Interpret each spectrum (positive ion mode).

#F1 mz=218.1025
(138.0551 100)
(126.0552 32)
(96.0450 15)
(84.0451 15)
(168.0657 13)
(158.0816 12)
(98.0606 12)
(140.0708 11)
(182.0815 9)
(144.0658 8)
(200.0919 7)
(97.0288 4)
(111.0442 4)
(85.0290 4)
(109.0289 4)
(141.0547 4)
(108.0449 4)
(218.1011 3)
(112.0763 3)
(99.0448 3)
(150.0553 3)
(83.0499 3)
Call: Composition C9H16NO5+; not identified further. Class: Organooxygen compounds. Estimated probability 1.00. It comes off at 48 s.
Fragment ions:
84.0451 = C4H6NO+
85.0290 = C4H5O2+
96.0450 = C5H6NO+
97.0288 = C5H5O2+
98.0606 = C5H8NO+
111.0442 = C6H7O2+
126.0552 = C6H8NO2+ (C3H8O3 lost)
138.0551 = C7H8NO2+ (C2H8O3 lost)
140.0708 = C7H10NO2+ (C2H6O3 lost)
144.0658 = C6H10NO3+ (C3H6O2 lost)
158.0816 = C7H12NO3+ (C2H4O2 lost)
168.0657 = C8H10NO3+ (CH6O2 lost)
182.0815 = C9H12NO3+ (2 H2O lost)
200.0919 = C9H14NO4+ (H2O lost)
218.1011 = C9H16NO5+ precursor

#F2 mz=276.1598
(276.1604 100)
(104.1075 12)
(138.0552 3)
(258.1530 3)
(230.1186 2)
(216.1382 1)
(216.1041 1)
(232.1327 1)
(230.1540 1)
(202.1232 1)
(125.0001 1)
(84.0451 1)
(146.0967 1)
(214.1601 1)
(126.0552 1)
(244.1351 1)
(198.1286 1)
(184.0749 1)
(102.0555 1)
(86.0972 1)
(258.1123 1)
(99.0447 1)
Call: Composition C16H22NO3+; not identified further. Estimated probability 0.99. It comes off at 41 s.
Fragment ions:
84.0451 = C4H6NO+
86.0972 = C5H12N+
99.0447 = C5H7O2+
102.0555 = C4H8NO2+
104.1075 = C5H14NO+
126.0552 = C6H8NO2+
138.0552 = C7H8NO2+
146.0967 = C10H12N+
198.1286 = C14H16N+ (C2H6O3 lost)
202.1232 = C13H16NO+ (C3H6O2 lost)
214.1601 = C15H20N+ (CH2O3 lost)
216.1382 = C14H18NO+ (C2H4O2 lost)
230.1186 = C14H16NO2+ (C2H6O lost)
230.1540 = C15H20NO+ (CH2O2 lost)
276.1604 = C16H22NO3+ precursor

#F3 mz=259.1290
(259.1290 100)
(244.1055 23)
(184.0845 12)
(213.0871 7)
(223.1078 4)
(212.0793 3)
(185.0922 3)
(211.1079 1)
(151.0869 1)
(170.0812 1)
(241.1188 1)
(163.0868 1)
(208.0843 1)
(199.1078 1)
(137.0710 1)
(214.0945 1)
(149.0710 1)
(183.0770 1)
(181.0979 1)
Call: Ion C11H19N2O5+, likely [M+H]+ of C11H18N2O5; structure open. Estimated probability 1.00. It comes off at 48 s.
Chance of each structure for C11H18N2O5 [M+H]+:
aplysiapalythine C, CN=C1CC(O)(CO)CC(NCC(=O)O)=C1OC (0.29)
COC1=C(NC=C(O)CO)CC(O)(CO)CC1=N (in silico) (0.06)
something else (0.65)
Fragment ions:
151.0869 = C8H11N2O+
163.0868 = C9H11N2O+ (C2H8O4 lost)
170.0812 = C8H12NO3+ (C3H7NO2 lost)
184.0845 = C8H12N2O3+•
185.0922 = C8H13N2O3+ (C3H6O2 lost)
211.1079 = C10H15N2O3+ (CH4O2 lost)
212.0793 = C9H12N2O4+•
213.0871 = C9H13N2O4+ (C2H6O lost)
223.1078 = C11H15N2O3+ (2 H2O lost)
241.1188 = C11H17N2O4+ (H2O lost)
244.1055 = C10H16N2O5+•
259.1290 = C11H19N2O5+ precursor

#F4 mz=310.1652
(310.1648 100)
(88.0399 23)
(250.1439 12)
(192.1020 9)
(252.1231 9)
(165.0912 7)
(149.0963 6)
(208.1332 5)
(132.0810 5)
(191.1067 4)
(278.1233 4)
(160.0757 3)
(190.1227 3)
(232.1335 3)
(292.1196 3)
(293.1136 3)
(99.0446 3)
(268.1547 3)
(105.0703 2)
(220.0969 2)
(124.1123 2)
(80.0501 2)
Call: Composition C16H24NO5+; not identified further. Estimated probability 1.00. It comes off at 40 s.
Fragment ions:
80.0501 = C5H6N+
88.0399 = C3H6NO2+
99.0446 = C5H7O2+
105.0703 = C8H9+
124.1123 = C8H14N+
132.0810 = C9H10N+
149.0963 = C10H13O+
160.0757 = C10H10NO+
165.0912 = C10H13O2+
190.1227 = C12H16NO+
191.1067 = C12H15O2+
192.1020 = C11H14NO2+
208.1332 = C12H18NO2+
220.0969 = C12H14NO3+ (C4H10O2 lost)
232.1335 = C14H18NO2+ (C2H6O3 lost)
250.1439 = C14H20NO3+ (C2H4O2 lost)
252.1231 = C13H18NO4+ (C3H6O lost)
268.1547 = C14H22NO4+ (C2H2O lost)
310.1648 = C16H24NO5+ precursor

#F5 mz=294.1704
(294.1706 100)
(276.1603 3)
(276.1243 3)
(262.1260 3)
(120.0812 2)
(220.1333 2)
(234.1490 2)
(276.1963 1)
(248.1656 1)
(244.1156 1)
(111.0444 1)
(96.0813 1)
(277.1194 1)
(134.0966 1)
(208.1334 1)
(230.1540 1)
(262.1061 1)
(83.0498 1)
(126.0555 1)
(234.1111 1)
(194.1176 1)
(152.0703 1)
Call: Composition C16H24NO4+; not identified further. Estimated probability 0.94. It comes off at 39 s.
Fragment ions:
83.0498 = C5H7O+
96.0813 = C6H10N+
111.0444 = C6H7O2+
120.0812 = C8H10N+
126.0555 = C6H8NO2+
134.0966 = C9H12N+
152.0703 = C8H10NO2+
194.1176 = C11H16NO2+
208.1334 = C12H18NO2+ (C4H6O2 lost)
220.1333 = C13H18NO2+ (C3H6O2 lost)
230.1540 = C15H20NO+ (CH2O2 + H2O lost)
234.1490 = C14H20NO2+ (C2H4O2 lost)
248.1656 = C15H22NO2+ (CH2O2 lost)
276.1603 = C16H22NO3+ (H2O lost)
294.1706 = C16H24NO4+ precursor

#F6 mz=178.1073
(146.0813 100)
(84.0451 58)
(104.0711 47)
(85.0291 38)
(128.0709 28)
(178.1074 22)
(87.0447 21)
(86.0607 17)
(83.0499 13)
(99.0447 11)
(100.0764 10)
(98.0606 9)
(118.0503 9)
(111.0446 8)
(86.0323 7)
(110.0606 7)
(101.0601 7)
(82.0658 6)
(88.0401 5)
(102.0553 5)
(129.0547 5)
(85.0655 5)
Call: Composition C7H16NO4+; not identified further. Class: Organooxygen compounds. Estimated probability 1.00. It comes off at 51 s.
Fragment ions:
82.0658 = C5H8N+ (C2H8O4 lost)
83.0499 = C5H7O+ (C2H9NO3 lost)
84.0451 = C4H6NO+ (C3H10O3 lost)
85.0291 = C4H5O2+ (C3H11NO2 lost)
85.0655 = C5H9O+ (C2H7NO3 lost)
86.0607 = C4H8NO+ (C3H8O3 lost)
87.0447 = C4H7O2+ (C3H9NO2 lost)
88.0401 = C3H6NO2+ (C4H10O2 lost)
98.0606 = C5H8NO+ (C2H8O3 lost)
99.0447 = C5H7O2+ (C2H9NO2 lost)
100.0764 = C5H10NO+ (C2H6O3 lost)
101.0601 = C5H9O2+ (C2H7NO2 lost)
102.0553 = C4H8NO2+ (C3H8O2 lost)
104.0711 = C4H10NO2+ (C3H6O2 lost)
110.0606 = C6H8NO+ (CH8O3 lost)
111.0446 = C6H7O2+ (CH9NO2 lost)
118.0503 = C4H8NO3+ (C3H8O lost)
128.0709 = C6H10NO2+ (CH6O2 lost)
129.0547 = C6H9O3+ (CH7NO lost)
146.0813 = C6H12NO3+ (CH4O lost)
178.1074 = C7H16NO4+ precursor

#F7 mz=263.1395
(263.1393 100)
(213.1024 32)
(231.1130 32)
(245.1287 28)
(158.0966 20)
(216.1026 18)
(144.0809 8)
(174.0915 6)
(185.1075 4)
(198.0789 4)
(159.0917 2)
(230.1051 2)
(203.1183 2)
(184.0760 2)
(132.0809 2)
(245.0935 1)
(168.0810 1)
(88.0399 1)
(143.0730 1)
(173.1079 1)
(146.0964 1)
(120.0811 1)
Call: Composition C14H19N2O3+; not identified further. Estimated probability 1.00. It comes off at 39 s.
Fragment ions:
88.0399 = C3H6NO2+
132.0809 = C9H10N+
144.0809 = C10H10N+
158.0966 = C11H12N+
159.0917 = C10H11N2+
168.0810 = C12H10N+ (C2H9NO3 lost)
174.0915 = C11H12NO+ (C3H7NO2 lost)
184.0760 = C12H10NO+ (C2H9NO2 lost)
185.1075 = C12H13N2+ (C2H6O3 lost)
198.0789 = C12H10N2O+•
203.1183 = C12H15N2O+ (C2H4O2 lost)
213.1024 = C13H13N2O+ (CH6O2 lost)
216.1026 = C13H14NO2+ (CH5NO lost)
231.1130 = C13H15N2O2+ (CH4O lost)
245.1287 = C14H17N2O2+ (H2O lost)
263.1393 = C14H19N2O3+ precursor

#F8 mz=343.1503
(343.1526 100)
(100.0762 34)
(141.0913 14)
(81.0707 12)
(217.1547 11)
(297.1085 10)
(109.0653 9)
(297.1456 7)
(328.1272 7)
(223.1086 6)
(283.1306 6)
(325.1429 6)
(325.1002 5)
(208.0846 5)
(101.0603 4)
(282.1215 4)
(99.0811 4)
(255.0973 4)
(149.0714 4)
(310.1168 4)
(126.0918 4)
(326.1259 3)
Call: Ion C15H23N2O7+, likely [M+H]+ of C15H22N2O7; structure open. Class: Carboxylic acids and derivatives. Estimated probability 0.93. It comes off at 39 s.
Fragment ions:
81.0707 = C6H9+
99.0811 = C6H11O+
100.0762 = C5H10NO+
101.0603 = C5H9O2+
109.0653 = C7H9O+
126.0918 = C7H12NO+
141.0913 = C8H13O2+
149.0714 = C8H9N2O+
208.0846 = C10H12N2O3+•
223.1086 = C11H15N2O3+
282.1215 = C13H18N2O5+•
283.1306 = C13H19N2O5+ (C2H4O2 lost)
297.1085 = C13H17N2O6+ (C2H6O lost)
297.1456 = C14H21N2O5+ (CH2O2 lost)
310.1168 = C14H18N2O6+•
326.1259 = C15H20NO7+ (NH3 lost)
328.1272 = C14H20N2O7+•
343.1526 = C15H23N2O7+ precursor

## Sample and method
Source given for the study: environmental samples
Mass spectrometer: Q Exactive
Preparation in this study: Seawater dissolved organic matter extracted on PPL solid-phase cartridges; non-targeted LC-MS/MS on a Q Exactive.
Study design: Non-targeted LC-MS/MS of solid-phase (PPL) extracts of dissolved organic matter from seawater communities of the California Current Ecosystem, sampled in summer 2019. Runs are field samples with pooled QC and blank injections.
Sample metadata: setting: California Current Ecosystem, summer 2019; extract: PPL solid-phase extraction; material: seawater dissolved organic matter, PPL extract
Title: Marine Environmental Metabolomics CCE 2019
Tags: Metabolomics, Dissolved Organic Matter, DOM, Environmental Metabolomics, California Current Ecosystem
